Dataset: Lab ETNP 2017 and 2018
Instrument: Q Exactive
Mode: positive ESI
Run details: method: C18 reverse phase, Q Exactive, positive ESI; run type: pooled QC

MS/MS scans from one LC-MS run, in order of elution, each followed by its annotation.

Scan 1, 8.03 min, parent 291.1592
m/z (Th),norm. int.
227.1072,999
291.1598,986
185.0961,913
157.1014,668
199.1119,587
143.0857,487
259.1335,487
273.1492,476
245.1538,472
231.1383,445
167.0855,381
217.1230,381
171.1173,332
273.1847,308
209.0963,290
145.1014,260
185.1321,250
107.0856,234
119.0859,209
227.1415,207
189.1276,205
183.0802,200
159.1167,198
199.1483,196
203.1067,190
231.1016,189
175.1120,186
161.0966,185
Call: The ion is C17H23O4+. Estimated probability 1.00.
Fragment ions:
  291.1598 precursor
  273.1492 C17H21O3+ (H2O lost)
  259.1335 C16H19O3+ (CH4O lost)
  245.1538 C16H21O2+ (CH2O2 lost)
  231.1383 C15H19O2+ (C2H4O2 lost)
  231.1016 C14H15O3+ (C3H8O lost)
  227.1072 C15H15O2+ (C2H8O2 lost)
  217.1230 C14H17O2+ (C3H6O2 lost)
  209.0963 C15H13O+ (C2H10O3 lost)
  203.1067 C13H15O2+ (C4H8O2 lost)
  199.1483 C15H19+ (C2H4O4 lost)
  199.1119 C14H15O+ (C3H8O3 lost)
  189.1276 C13H17O+ (C4H6O3 lost)
  185.1321 C14H17+ (C3H6O4 lost)
  185.0961 C13H13O+ (C4H10O3 lost)
  175.1120 C12H15O+ (C5H8O3 lost)
  171.1173 C13H15+ (C4H8O4 lost)
  161.0966 C11H13O+ (C6H10O3 lost)
  159.1167 C12H15+ (C5H8O4 lost)
  157.1014 C12H13+ (C5H10O4 lost)
  145.1014 C11H13+ (C6H10O4 lost)
  143.0857 C11H11+ (C6H12O4 lost)
  119.0859 C9H11+ (C8H12O4 lost)
  107.0856 C8H11+ (C9H12O4 lost)

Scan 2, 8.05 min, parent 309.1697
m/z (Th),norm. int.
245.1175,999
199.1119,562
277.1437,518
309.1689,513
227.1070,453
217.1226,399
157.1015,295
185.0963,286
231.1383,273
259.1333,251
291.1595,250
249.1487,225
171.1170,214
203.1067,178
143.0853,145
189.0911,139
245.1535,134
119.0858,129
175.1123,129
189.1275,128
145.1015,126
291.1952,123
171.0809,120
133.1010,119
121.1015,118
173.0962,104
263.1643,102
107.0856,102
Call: Likely formula C17H24O5 ([M+H]+, ion C17H25O5+). Estimated probability 0.77.
Fragment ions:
  309.1689 precursor
  291.1595 C17H23O4+ (H2O lost)
  277.1437 C16H21O4+ (CH4O lost)
  263.1643 C16H23O3+ (CH2O2 lost)
  259.1333 C16H19O3+ (CH6O2 lost)
  249.1487 C15H21O3+ (C2H4O2 lost)
  245.1535 C16H21O2+ (CH2O2 + H2O lost)
  245.1175 C15H17O3+ (C2H8O2 lost)
  231.1383 C15H19O2+ (C2H6O3 lost)
  227.1070 C15H15O2+ (C2H10O3 lost)
  217.1226 C14H17O2+ (C3H8O3 lost)
  203.1067 C13H15O2+ (C4H10O3 lost)
  199.1119 C14H15O+ (C3H10O4 lost)
  189.1275 C13H17O+ (C4H8O4 lost)
  189.0911 C12H13O2+ (C5H12O3 lost)
  175.1123 C12H15O+ (C5H10O4 lost)
  173.0962 C12H13O+ (C5H12O4 lost)
  171.1170 C13H15+ (C4H10O5 lost)
  157.1015 C12H13+ (C5H12O5 lost)
  145.1015 C11H13+ (C6H12O5 lost)
  143.0853 C11H11+ (C6H14O5 lost)
  133.1010 C10H13+ (C7H12O5 lost)
  121.1015 C9H13+ (C8H12O5 lost)
  119.0858 C9H11+ (C8H14O5 lost)
  107.0856 C8H11+

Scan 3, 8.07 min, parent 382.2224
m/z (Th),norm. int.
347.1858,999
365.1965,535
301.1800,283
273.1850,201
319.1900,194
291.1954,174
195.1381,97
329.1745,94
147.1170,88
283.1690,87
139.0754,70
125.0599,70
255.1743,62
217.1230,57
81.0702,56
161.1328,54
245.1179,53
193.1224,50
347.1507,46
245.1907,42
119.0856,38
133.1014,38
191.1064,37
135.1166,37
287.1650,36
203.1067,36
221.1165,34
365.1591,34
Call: Likely formula C20H28O6 ([M+NH4]+, ion C20H32NO6+). Estimated probability 1.00.
Fragment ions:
  365.1965 C20H29O6+ (NH3 lost)
  347.1858 C20H27O5+ (H2O + NH3 lost)
  329.1745 C20H25O4+ (2 H2O + NH3 lost)
  319.1900 C19H27O4+ (CH5NO2 lost)
  301.1800 C19H25O3+ (CH7NO3 lost)
  291.1954 C18H27O3+ (C2H5NO3 lost)
  283.1690 C19H23O2+ (CH9NO4 lost)
  273.1850 C18H25O2+ (C2H7NO4 lost)
  255.1743 C18H23O+ (C2H9NO5 lost)
  245.1907 C17H25O+ (C3H7NO5 lost)
  217.1230 C14H17O2+ (C6H15NO4 lost)
  195.1381 C12H19O2+ (C8H13NO4 lost)
  193.1224 C12H17O2+ (C8H15NO4 lost)
  161.1328 C12H17+
  147.1170 C11H15+
  139.0754 C8H11O2+
  125.0599 C7H9O2+
  81.0702 C6H9+

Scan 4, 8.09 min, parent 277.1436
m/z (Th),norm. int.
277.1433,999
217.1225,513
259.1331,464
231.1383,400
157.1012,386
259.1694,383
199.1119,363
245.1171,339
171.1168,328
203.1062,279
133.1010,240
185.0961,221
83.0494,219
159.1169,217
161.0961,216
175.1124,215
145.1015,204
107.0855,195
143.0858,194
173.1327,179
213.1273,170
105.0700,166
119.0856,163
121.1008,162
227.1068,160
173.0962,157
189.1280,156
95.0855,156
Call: The ion is C16H21O4+. Estimated probability 1.00. May be an in-source fragment of 2.
Fragment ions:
  277.1433 precursor
  259.1331 C16H19O3+ (H2O lost)
  245.1171 C15H17O3+ (CH4O lost)
  231.1383 C15H19O2+ (CH2O2 lost)
  227.1068 C15H15O2+ (CH6O2 lost)
  217.1225 C14H17O2+ (C2H4O2 lost)
  213.1273 C15H17O+ (CH2O2 + H2O lost)
  203.1062 C13H15O2+ (C3H6O2 lost)
  199.1119 C14H15O+ (C2H6O3 lost)
  189.1280 C13H17O+ (C3H4O3 lost)
  185.0961 C13H13O+ (C3H8O3 lost)
  175.1124 C12H15O+ (C4H6O3 lost)
  173.1327 C13H17+ (C3H4O4 lost)
  173.0962 C12H13O+ (C4H8O3 lost)
  171.1168 C13H15+ (C3H6O4 lost)
  161.0961 C11H13O+ (C5H8O3 lost)
  159.1169 C12H15+ (C4H6O4 lost)
  157.1012 C12H13+ (C4H8O4 lost)
  145.1015 C11H13+ (C5H8O4 lost)
  143.0858 C11H11+ (C5H10O4 lost)
  133.1010 C10H13+ (C6H8O4 lost)
  121.1008 C9H13+ (C7H8O4 lost)
  119.0856 C9H11+ (C7H10O4 lost)
  107.0855 C8H11+ (C8H10O4 lost)
  105.0700 C8H9+ (C8H12O4 lost)
  95.0855 C7H11+ (C9H10O4 lost)
  83.0494 C5H7O+ (C11H14O3 lost)

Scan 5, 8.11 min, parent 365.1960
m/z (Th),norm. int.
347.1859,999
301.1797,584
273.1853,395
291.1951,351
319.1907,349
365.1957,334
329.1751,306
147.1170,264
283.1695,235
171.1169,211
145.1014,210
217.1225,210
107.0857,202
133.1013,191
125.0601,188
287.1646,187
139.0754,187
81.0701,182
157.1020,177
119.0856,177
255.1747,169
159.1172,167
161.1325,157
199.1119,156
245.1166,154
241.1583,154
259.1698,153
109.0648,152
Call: The ion is C20H29O6+. Estimated probability 1.00.
Fragment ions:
  365.1957 precursor
  347.1859 C20H27O5+ (H2O lost)
  329.1751 C20H25O4+ (2 H2O lost)
  319.1907 C19H27O4+ (CH2O2 lost)
  301.1797 C19H25O3+ (CH2O2 + H2O lost)
  291.1951 C18H27O3+ (C2H2O3 lost)
  287.1646 C18H23O3+ (C2H6O3 lost)
  283.1695 C19H23O2+ (CH6O4 lost)
  273.1853 C18H25O2+ (C2H4O4 lost)
  259.1698 C17H23O2+ (C3H6O4 lost)
  255.1747 C18H23O+ (C2H6O5 lost)
  245.1166 C15H17O3+ (C5H12O3 lost)
  241.1583 C17H21O+ (C3H8O5 lost)
  217.1225 C14H17O2+ (C6H12O4 lost)
  199.1119 C14H15O+ (C6H14O5 lost)
  171.1169 C13H15+ (C7H14O6 lost)
  161.1325 C12H17+
  159.1172 C12H15+
  157.1020 C12H13+
  147.1170 C11H15+
  145.1014 C11H13+
  139.0754 C8H11O2+
  133.1013 C10H13+
  125.0601 C7H9O2+
  119.0856 C9H11+
  109.0648 C7H9O+
  107.0857 C8H11+
  81.0701 C6H9+

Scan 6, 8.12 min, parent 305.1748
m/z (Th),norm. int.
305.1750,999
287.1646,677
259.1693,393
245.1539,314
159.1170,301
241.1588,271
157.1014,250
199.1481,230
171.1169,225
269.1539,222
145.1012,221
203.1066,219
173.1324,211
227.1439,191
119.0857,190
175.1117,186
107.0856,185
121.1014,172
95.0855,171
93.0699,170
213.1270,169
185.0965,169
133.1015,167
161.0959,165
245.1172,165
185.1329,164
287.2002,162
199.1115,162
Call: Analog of parthenolide (C=C1C(=O)OC2C1CCC(C)=CCCC1(C)OC21); mass difference +56.0262, +C3H4O. Likely C18H24O4, observed as [M+H]+. The link is tentative.
Fragment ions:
  305.1750 precursor
  287.1646 C18H23O3+ (H2O lost)
  269.1539 C18H21O2+ (2 H2O lost)
  259.1693 C17H23O2+ (CH2O2 lost)
  245.1539 C16H21O2+ (C2H4O2 lost)
  245.1172 C15H17O3+ (C3H8O lost)
  241.1588 C17H21O+ (CH2O2 + H2O lost)
  227.1439 C16H19O+ (C2H6O3 lost)
  213.1270 C15H17O+ (C3H8O3 lost)
  203.1066 C13H15O2+ (C5H10O2 lost)
  199.1115 C14H15O+ (C4H10O3 lost)
  185.1329 C14H17+ (C4H8O4 lost)
  185.0965 C13H13O+ (C5H12O3 lost)
  175.1117 C12H15O+ (C6H10O3 lost)
  171.1169 C13H15+ (C5H10O4 lost)
  161.0959 C11H13O+ (C7H12O3 lost)
  159.1170 C12H15+ (C6H10O4 lost)
  157.1014 C12H13+ (C6H12O4 lost)
  145.1012 C11H13+ (C7H12O4 lost)
  133.1015 C10H13+ (C8H12O4 lost)
  121.1014 C9H13+ (C9H12O4 lost)
  119.0857 C9H11+ (C9H14O4 lost)
  107.0856 C8H11+ (C10H14O4 lost)
  95.0855 C7H11+
  93.0699 C7H9+

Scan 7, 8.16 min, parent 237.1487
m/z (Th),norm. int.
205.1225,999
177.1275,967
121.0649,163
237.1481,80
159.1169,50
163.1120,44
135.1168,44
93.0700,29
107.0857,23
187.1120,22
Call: The ion is C14H21O3+. Estimated probability 1.00.
Fragment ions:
  237.1481 precursor
  205.1225 C13H17O2+ (CH4O lost)
  177.1275 C12H17O+ (C2H4O2 lost)
  163.1120 C11H15O+ (C3H6O2 lost)
  159.1169 C12H15+ (C2H6O3 lost)
  135.1168 C10H15+ (C4H6O3 lost)
  121.0649 C8H9O+ (C6H12O2 lost)

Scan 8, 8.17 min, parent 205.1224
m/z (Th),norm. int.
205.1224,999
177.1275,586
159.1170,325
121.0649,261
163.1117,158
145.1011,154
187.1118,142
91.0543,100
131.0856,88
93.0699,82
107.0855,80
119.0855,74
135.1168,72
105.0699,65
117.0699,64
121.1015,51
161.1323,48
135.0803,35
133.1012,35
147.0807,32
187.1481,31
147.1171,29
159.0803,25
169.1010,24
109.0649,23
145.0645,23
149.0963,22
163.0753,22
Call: The ion is C13H17O2+. Estimated probability 1.00. May be an in-source fragment of 7.
Fragment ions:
  205.1224 precursor
  187.1118 C13H15O+ (H2O lost)
  177.1275 C12H17O+ (CO lost)
  169.1010 C13H13+ (2 H2O lost)
  163.1117 C11H15O+ (C2H2O lost)
  161.1323 C12H17+ (CO2 lost)
  159.1170 C12H15+ (CH2O2 lost)
  159.0803 C11H11O+ (C2H6O lost)
  147.1171 C11H15+ (C2H2O2 lost)
  147.0807 C10H11O+ (C3H6O lost)
  145.1011 C11H13+ (C2H4O2 lost)
  135.1168 C10H15+ (C3H2O2 lost)
  135.0803 C9H11O+ (C4H6O lost)
  133.1012 C10H13+ (C3H4O2 lost)
  131.0856 C10H11+ (C3H6O2 lost)
  121.1015 C9H13+ (C4H4O2 lost)
  121.0649 C8H9O+ (C5H8O lost)
  119.0855 C9H11+ (C4H6O2 lost)
  117.0699 C9H9+ (C4H8O2 lost)
  107.0855 C8H11+ (C5H6O2 lost)
  105.0699 C8H9+ (C5H8O2 lost)
  93.0699 C7H9+ (C6H8O2 lost)
  91.0543 C7H7+ (C6H10O2 lost)

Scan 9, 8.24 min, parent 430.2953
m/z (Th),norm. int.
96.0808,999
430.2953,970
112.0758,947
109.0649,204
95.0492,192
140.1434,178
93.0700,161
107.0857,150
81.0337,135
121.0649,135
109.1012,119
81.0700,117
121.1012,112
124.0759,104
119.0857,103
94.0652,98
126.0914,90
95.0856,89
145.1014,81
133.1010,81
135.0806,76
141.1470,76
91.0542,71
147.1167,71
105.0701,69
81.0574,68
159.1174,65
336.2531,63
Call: The ion is C26H40NO4+. Estimated probability 1.00.
Fragment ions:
  430.2953 precursor
  336.2531 C20H34NO3+ (C6H6O lost)
  159.1174 C12H15+
  147.1167 C11H15+
  145.1014 C11H13+
  140.1434 C9H18N+
  135.0806 C9H11O+
  133.1010 C10H13+
  126.0914 C7H12NO+
  124.0759 C7H10NO+
  121.1012 C9H13+
  121.0649 C8H9O+
  119.0857 C9H11+
  112.0758 C6H10NO+
  109.1012 C8H13+
  109.0649 C7H9O+
  107.0857 C8H11+
  105.0701 C8H9+
  96.0808 C6H10N+
  95.0856 C7H11+
  95.0492 C6H7O+
  94.0652 C6H8N+
  93.0700 C7H9+
  91.0542 C7H7+
  81.0700 C6H9+
  81.0337 C5H5O+

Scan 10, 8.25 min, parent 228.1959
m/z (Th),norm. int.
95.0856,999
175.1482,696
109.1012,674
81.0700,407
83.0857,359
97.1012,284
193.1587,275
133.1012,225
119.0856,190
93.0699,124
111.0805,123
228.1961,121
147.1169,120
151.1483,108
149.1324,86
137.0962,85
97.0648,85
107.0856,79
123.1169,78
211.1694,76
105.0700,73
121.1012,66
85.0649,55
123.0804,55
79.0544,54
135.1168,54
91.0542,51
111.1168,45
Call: The ion is C13H26NO2+. Likely class: Fatty Acyls. Estimated probability 1.00.
Fragment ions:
  228.1961 precursor
  211.1694 C13H23O2+ (NH3 lost)
  193.1587 C13H21O+ (H2O + NH3 lost)
  175.1482 C13H19+ (2 H2O + NH3 lost)
  151.1483 C11H19+ (C2H7NO2 lost)
  149.1324 C11H17+ (C2H9NO2 lost)
  147.1169 C11H15+ (C2H11NO2 lost)
  135.1168 C10H15+ (C3H11NO2 lost)
  133.1012 C10H13+ (C3H13NO2 lost)
  123.1169 C9H15+ (C4H11NO2 lost)
  123.0804 C8H11O+ (C5H15NO lost)
  121.1012 C9H13+ (C4H13NO2 lost)
  119.0856 C9H11+ (C4H15NO2 lost)
  111.1168 C8H15+ (C5H11NO2 lost)
  111.0805 C7H11O+ (C6H15NO lost)
  109.1012 C8H13+ (C5H13NO2 lost)
  107.0856 C8H11+ (C5H15NO2 lost)
  105.0700 C8H9+ (C5H17NO2 lost)
  97.1012 C7H13+ (C6H13NO2 lost)
  97.0648 C6H9O+ (C7H17NO lost)
  95.0856 C7H11+ (C6H15NO2 lost)
  93.0699 C7H9+ (C6H17NO2 lost)
  91.0542 C7H7+ (C6H19NO2 lost)
  85.0649 C5H9O+ (C8H17NO lost)
  83.0857 C6H11+ (C7H15NO2 lost)
  81.0700 C6H9+ (C7H17NO2 lost)
  79.0544 C6H7+ (C7H19NO2 lost)

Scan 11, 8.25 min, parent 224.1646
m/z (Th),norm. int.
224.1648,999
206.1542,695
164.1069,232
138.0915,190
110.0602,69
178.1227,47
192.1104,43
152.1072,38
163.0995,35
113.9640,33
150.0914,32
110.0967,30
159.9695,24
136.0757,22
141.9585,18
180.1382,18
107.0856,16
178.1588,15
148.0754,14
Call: The ion is C13H22NO2+. Estimated probability 1.00.
Fragment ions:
  224.1648 precursor
  206.1542 C13H20NO+ (H2O lost)
  178.1227 C11H16NO+ (C2H6O lost)
  164.1069 C10H14NO+ (C3H8O lost)
  152.1072 C9H14NO+ (C4H8O lost)
  150.0914 C9H12NO+ (C4H10O lost)
  138.0915 C8H12NO+ (C5H10O lost)
  110.0967 C7H12N+ (C6H10O2 lost)
  110.0602 C6H8NO+ (C7H14O lost)

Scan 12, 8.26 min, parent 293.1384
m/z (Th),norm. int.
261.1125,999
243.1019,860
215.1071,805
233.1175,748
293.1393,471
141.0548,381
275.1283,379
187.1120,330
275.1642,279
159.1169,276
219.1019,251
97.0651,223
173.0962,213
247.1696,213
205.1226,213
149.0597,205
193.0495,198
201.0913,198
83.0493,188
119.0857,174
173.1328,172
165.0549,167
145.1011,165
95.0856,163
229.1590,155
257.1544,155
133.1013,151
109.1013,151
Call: The ion is C16H21O5+. Estimated probability 1.00.
Fragment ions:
  293.1393 precursor
  275.1283 C16H19O4+ (H2O lost)
  261.1125 C15H17O4+ (CH4O lost)
  243.1019 C15H15O3+ (CH6O2 lost)
  233.1175 C14H17O3+ (C2H4O2 lost)
  219.1019 C13H15O3+ (C3H6O2 lost)
  215.1071 C14H15O2+ (C2H6O3 lost)
  205.1226 C13H17O2+ (C3H4O3 lost)
  201.0913 C13H13O2+ (C3H8O3 lost)
  193.0495 C10H9O4+ (C6H12O lost)
  187.1120 C13H15O+ (C3H6O4 lost)
  173.1328 C13H17+ (C3H4O5 lost)
  173.0962 C12H13O+ (C4H8O4 lost)
  165.0549 C9H9O3+ (C7H12O2 lost)
  159.1169 C12H15+ (C4H6O5 lost)
  149.0597 C9H9O2+ (C7H12O3 lost)
  145.1011 C11H13+ (C5H8O5 lost)
  141.0548 C7H9O3+ (C9H12O2 lost)
  133.1013 C10H13+ (C6H8O5 lost)
  119.0857 C9H11+ (C7H10O5 lost)
  109.1013 C8H13+ (C8H8O5 lost)
  97.0651 C6H9O+ (C10H12O4 lost)
  95.0856 C7H11+ (C9H10O5 lost)
  83.0493 C5H7O+

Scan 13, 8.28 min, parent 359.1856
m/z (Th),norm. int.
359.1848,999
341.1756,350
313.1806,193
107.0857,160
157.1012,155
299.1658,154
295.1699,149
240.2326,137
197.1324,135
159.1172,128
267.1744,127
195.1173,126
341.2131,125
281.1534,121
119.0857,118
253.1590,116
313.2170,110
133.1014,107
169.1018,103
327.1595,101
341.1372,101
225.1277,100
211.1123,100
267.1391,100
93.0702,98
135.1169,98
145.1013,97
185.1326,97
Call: The ion is C21H27O5+. Estimated probability 0.99.
Fragment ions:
  359.1848 precursor
  341.1756 C21H25O4+ (H2O lost)
  327.1595 C20H23O4+ (CH4O lost)
  313.1806 C20H25O3+ (CH2O2 lost)
  295.1699 C20H23O2+ (CH2O2 + H2O lost)
  281.1534 C19H21O2+ (C2H6O3 lost)
  267.1744 C19H23O+ (C2H4O4 lost)
  267.1391 C18H19O2+ (C3H8O3 lost)
  253.1590 C18H21O+ (C3H6O4 lost)
  225.1277 C16H17O+ (C5H10O4 lost)
  211.1123 C15H15O+ (C6H12O4 lost)
  197.1324 C15H17+ (C6H10O5 lost)
  195.1173 C15H15+ (C6H12O5 lost)
  185.1326 C14H17+ (C7H10O5 lost)
  169.1018 C13H13+ (C8H14O5 lost)
  159.1172 C12H15+
  157.1012 C12H13+
  145.1013 C11H13+
  135.1169 C10H15+
  133.1014 C10H13+
  119.0857 C9H11+
  107.0857 C8H11+
  93.0702 C7H9+

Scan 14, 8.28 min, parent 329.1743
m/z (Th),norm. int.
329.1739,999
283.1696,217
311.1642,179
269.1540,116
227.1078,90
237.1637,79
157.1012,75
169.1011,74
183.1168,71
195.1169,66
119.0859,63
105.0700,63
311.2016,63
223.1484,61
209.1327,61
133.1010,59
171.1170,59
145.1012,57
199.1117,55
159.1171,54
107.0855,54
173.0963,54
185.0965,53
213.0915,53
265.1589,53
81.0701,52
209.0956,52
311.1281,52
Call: The ion is C20H25O4+. Estimated probability 1.00.
Fragment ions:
  329.1739 precursor
  311.1642 C20H23O3+ (H2O lost)
  283.1696 C19H23O2+ (CH2O2 lost)
  269.1540 C18H21O2+ (C2H4O2 lost)
  265.1589 C19H21O+ (CH2O2 + H2O lost)
  237.1637 C18H21+ (C2H4O4 lost)
  227.1078 C15H15O2+ (C5H10O2 lost)
  223.1484 C17H19+ (C3H6O4 lost)
  213.0915 C14H13O2+ (C6H12O2 lost)
  209.1327 C16H17+ (C4H8O4 lost)
  209.0956 C15H13O+ (C5H12O3 lost)
  199.1117 C14H15O+ (C6H10O3 lost)
  195.1169 C15H15+ (C5H10O4 lost)
  185.0965 C13H13O+ (C7H12O3 lost)
  183.1168 C14H15+ (C6H10O4 lost)
  173.0963 C12H13O+ (C8H12O3 lost)
  171.1170 C13H15+ (C7H10O4 lost)
  169.1011 C13H13+ (C7H12O4 lost)
  159.1171 C12H15+ (C8H10O4 lost)
  157.1012 C12H13+ (C8H12O4 lost)
  145.1012 C11H13+ (C9H12O4 lost)
  133.1010 C10H13+ (C10H12O4 lost)
  119.0859 C9H11+
  107.0855 C8H11+
  105.0700 C8H9+
  81.0701 C6H9+

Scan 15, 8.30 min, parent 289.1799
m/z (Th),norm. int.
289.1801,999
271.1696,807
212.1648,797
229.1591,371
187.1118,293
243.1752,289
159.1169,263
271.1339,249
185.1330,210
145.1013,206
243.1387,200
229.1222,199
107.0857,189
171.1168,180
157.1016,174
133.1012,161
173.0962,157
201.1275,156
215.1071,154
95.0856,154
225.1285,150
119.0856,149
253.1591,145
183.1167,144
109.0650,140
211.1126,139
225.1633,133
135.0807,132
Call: The ion is C18H25O3+. Estimated probability 1.00.
Fragment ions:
  289.1801 precursor
  271.1696 C18H23O2+ (H2O lost)
  253.1591 C18H21O+ (2 H2O lost)
  243.1752 C17H23O+ (CH2O2 lost)
  243.1387 C16H19O2+ (C2H6O lost)
  229.1591 C16H21O+ (C2H4O2 lost)
  229.1222 C15H17O2+ (C3H8O lost)
  225.1633 C17H21+ (CH2O2 + H2O lost)
  225.1285 C16H17O+ (C2H8O2 lost)
  215.1071 C14H15O2+ (C4H10O lost)
  211.1126 C15H15O+ (C3H10O2 lost)
  201.1275 C14H17O+ (C4H8O2 lost)
  187.1118 C13H15O+ (C5H10O2 lost)
  185.1330 C14H17+ (C4H8O3 lost)
  183.1167 C14H15+ (C4H10O3 lost)
  173.0962 C12H13O+ (C6H12O2 lost)
  171.1168 C13H15+ (C5H10O3 lost)
  159.1169 C12H15+ (C6H10O3 lost)
  157.1016 C12H13+ (C6H12O3 lost)
  145.1013 C11H13+ (C7H12O3 lost)
  135.0807 C9H11O+ (C9H14O2 lost)
  133.1012 C10H13+ (C8H12O3 lost)
  119.0856 C9H11+ (C9H14O3 lost)
  109.0650 C7H9O+ (C11H16O2 lost)
  107.0857 C8H11+ (C10H14O3 lost)
  95.0856 C7H11+ (C11H14O3 lost)

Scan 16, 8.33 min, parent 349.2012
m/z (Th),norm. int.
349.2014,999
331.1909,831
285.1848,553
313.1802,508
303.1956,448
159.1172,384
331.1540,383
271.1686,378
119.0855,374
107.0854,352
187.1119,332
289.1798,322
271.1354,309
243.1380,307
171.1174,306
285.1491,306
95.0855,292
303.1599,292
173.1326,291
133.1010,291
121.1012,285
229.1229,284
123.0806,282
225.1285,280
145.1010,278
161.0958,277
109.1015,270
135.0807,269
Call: The ion is C20H29O5+. Estimated probability 0.99.
Ranked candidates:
  Tricholomalide A, C=C1COC2C3C(=O)CC(C(C)C)C3(C)CC3OC(=O)CC3(C)C12O as [M+H]+ 0.04
  Anhydrocinnzeylanol, CC1=C(C(C)C)CC2(O)C3(C)CC(=O)OC4(C(O)C(C)CCC34O)C12O as [M+H-H2O]+ 0.03
  CC(C)C12C=C3C(O)CC4C5(C)CCC(OC5=O)C4(C)C3(CC1)OO2 as [M+H]+ 0.03
  none of these 0.90
Fragment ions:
  349.2014 precursor
  331.1909 C20H27O4+ (H2O lost)
  313.1802 C20H25O3+ (2 H2O lost)
  303.1956 C19H27O3+ (CH2O2 lost)
  303.1599 C18H23O4+ (C2H6O lost)
  289.1798 C18H25O3+ (C2H4O2 lost)
  285.1848 C19H25O2+ (CH2O2 + H2O lost)
  285.1491 C18H21O3+ (C2H8O2 lost)
  271.1686 C18H23O2+ (C2H6O3 lost)
  243.1380 C16H19O2+ (C4H10O3 lost)
  229.1229 C15H17O2+ (C5H12O3 lost)
  187.1119 C13H15O+ (C7H14O4 lost)
  173.1326 C13H17+ (C7H12O5 lost)
  171.1174 C13H15+ (C7H14O5 lost)
  161.0958 C11H13O+ (C9H16O4 lost)
  159.1172 C12H15+ (C8H14O5 lost)
  145.1010 C11H13+
  135.0807 C9H11O+
  133.1010 C10H13+
  123.0806 C8H11O+
  121.1012 C9H13+
  119.0855 C9H11+
  109.1015 C8H13+
  107.0854 C8H11+
  95.0855 C7H11+

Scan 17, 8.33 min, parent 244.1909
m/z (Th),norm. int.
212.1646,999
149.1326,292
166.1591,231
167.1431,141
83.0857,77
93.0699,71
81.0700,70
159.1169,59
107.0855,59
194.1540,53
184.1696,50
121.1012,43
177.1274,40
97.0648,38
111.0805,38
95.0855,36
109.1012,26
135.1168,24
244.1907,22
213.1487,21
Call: Likely formula C13H25NO3 ([M+H]+, ion C13H26NO3+). Likely class: Fatty Acyls. Estimated probability 1.00.
Fragment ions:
  244.1907 precursor
  212.1646 C12H22NO2+ (CH4O lost)
  194.1540 C12H20NO+ (CH6O2 lost)
  184.1696 C11H22NO+ (C2H4O2 lost)
  167.1431 C11H19O+ (C2H7NO2 lost)
  166.1591 C11H20N+ (C2H6O3 lost)
  159.1169 C12H15+ (CH11NO3 lost)
  149.1326 C11H17+ (C2H9NO3 lost)
  121.1012 C9H13+ (C4H13NO3 lost)
  107.0855 C8H11+ (C5H15NO3 lost)
  93.0699 C7H9+ (C6H17NO3 lost)
  83.0857 C6H11+ (C7H15NO3 lost)
  81.0700 C6H9+ (C7H17NO3 lost)

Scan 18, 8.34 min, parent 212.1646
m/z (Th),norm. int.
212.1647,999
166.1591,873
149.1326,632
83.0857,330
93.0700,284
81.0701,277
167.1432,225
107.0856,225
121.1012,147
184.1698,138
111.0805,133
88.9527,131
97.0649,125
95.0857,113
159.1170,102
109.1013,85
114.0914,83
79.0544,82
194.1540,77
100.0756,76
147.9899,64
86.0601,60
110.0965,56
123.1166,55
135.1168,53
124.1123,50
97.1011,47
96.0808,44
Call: The ion is C12H22NO2+. Estimated probability 1.00.
Fragment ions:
  212.1647 precursor
  194.1540 C12H20NO+ (H2O lost)
  184.1698 C11H22NO+ (CO lost)
  167.1432 C11H19O+ (CH3NO lost)
  166.1591 C11H20N+ (CH2O2 lost)
  159.1170 C12H15+ (2 H2O + NH3 lost)
  149.1326 C11H17+ (CH5NO2 lost)
  135.1168 C10H15+ (C2H7NO2 lost)
  124.1123 C8H14N+ (C4H8O2 lost)
  123.1166 C9H15+ (C3H7NO2 lost)
  121.1012 C9H13+ (C3H9NO2 lost)
  114.0914 C6H12NO+ (C6H10O lost)
  111.0805 C7H11O+ (C5H11NO lost)
  110.0965 C7H12N+ (C5H10O2 lost)
  109.1013 C8H13+ (C4H9NO2 lost)
  107.0856 C8H11+ (C4H11NO2 lost)
  100.0756 C5H10NO+ (C7H12O lost)
  97.1011 C7H13+ (C5H9NO2 lost)
  97.0649 C6H9O+ (C6H13NO lost)
  96.0808 C6H10N+ (C6H12O2 lost)
  95.0857 C7H11+ (C5H11NO2 lost)
  93.0700 C7H9+ (C5H13NO2 lost)
  86.0601 C4H8NO+ (C8H14O lost)
  83.0857 C6H11+ (C6H11NO2 lost)
  81.0701 C6H9+ (C6H13NO2 lost)
  79.0544 C6H7+ (C6H15NO2 lost)

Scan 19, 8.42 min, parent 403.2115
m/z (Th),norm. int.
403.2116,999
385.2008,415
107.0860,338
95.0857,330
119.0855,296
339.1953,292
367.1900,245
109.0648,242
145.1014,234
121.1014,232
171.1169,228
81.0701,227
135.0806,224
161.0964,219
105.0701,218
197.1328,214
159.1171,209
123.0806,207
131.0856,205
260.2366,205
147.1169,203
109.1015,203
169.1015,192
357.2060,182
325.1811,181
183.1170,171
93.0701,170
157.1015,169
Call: The ion is C23H31O6+. Estimated probability 1.00.
Fragment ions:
  403.2116 precursor
  385.2008 C23H29O5+ (H2O lost)
  367.1900 C23H27O4+ (2 H2O lost)
  357.2060 C22H29O4+ (CH2O2 lost)
  339.1953 C22H27O3+ (CH2O2 + H2O lost)
  197.1328 C15H17+
  183.1170 C14H15+
  171.1169 C13H15+
  169.1015 C13H13+
  161.0964 C11H13O+
  159.1171 C12H15+
  157.1015 C12H13+
  147.1169 C11H15+
  145.1014 C11H13+
  135.0806 C9H11O+
  131.0856 C10H11+
  123.0806 C8H11O+
  121.1014 C9H13+
  119.0855 C9H11+
  109.1015 C8H13+
  109.0648 C7H9O+
  107.0860 C8H11+
  105.0701 C8H9+
  95.0857 C7H11+
  93.0701 C7H9+
  81.0701 C6H9+

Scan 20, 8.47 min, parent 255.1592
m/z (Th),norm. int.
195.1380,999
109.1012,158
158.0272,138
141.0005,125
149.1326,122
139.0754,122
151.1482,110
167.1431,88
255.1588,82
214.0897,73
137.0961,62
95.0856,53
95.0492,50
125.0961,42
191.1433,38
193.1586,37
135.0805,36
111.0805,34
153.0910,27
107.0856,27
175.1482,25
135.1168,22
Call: The ion is C14H23O4+. Estimated probability 0.96.
Fragment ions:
  255.1588 precursor
  195.1380 C12H19O2+ (C2H4O2 lost)
  167.1431 C11H19O+ (C3H4O3 lost)
  151.1482 C11H19+ (C3H4O4 lost)
  149.1326 C11H17+ (C3H6O4 lost)
  139.0754 C8H11O2+ (C6H12O2 lost)
  137.0961 C9H13O+ (C5H10O3 lost)
  125.0961 C8H13O+ (C6H10O3 lost)
  109.1012 C8H13+ (C6H10O4 lost)
  95.0856 C7H11+ (C7H12O4 lost)
  95.0492 C6H7O+ (C8H16O3 lost)

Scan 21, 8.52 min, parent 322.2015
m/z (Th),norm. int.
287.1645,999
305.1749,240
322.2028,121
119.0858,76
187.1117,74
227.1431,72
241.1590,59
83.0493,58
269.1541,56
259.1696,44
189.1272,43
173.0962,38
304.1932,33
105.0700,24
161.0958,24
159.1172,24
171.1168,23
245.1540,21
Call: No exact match. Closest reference: Psilostachyin B, C=C1C(=O)OC2C1CCC(C)=C1CCC(=O)OC12C ([M+NH4]+ 280.1543), shifted by +42.0470 (+C3H6). Likely C18H24O4, observed as [M+NH4]+. The formula is firmer than the structure.
Fragment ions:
  322.2028 precursor
  305.1749 C18H25O4+ (NH3 lost)
  287.1645 C18H23O3+ (H2O + NH3 lost)
  269.1541 C18H21O2+ (2 H2O + NH3 lost)
  259.1696 C17H23O2+ (CH5NO2 lost)
  245.1540 C16H21O2+ (C2H7NO2 lost)
  241.1590 C17H21O+ (CH7NO3 lost)
  227.1431 C16H19O+ (C2H9NO3 lost)
  189.1272 C13H17O+ (C5H11NO3 lost)
  187.1117 C13H15O+ (C5H13NO3 lost)
  171.1168 C13H15+ (C5H13NO4 lost)
  161.0958 C11H13O+ (C7H15NO3 lost)
  159.1172 C12H15+ (C6H13NO4 lost)
  119.0858 C9H11+
  105.0700 C8H9+

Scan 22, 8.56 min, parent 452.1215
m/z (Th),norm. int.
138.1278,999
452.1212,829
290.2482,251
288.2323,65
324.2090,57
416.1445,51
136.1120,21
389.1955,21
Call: Unassigned.
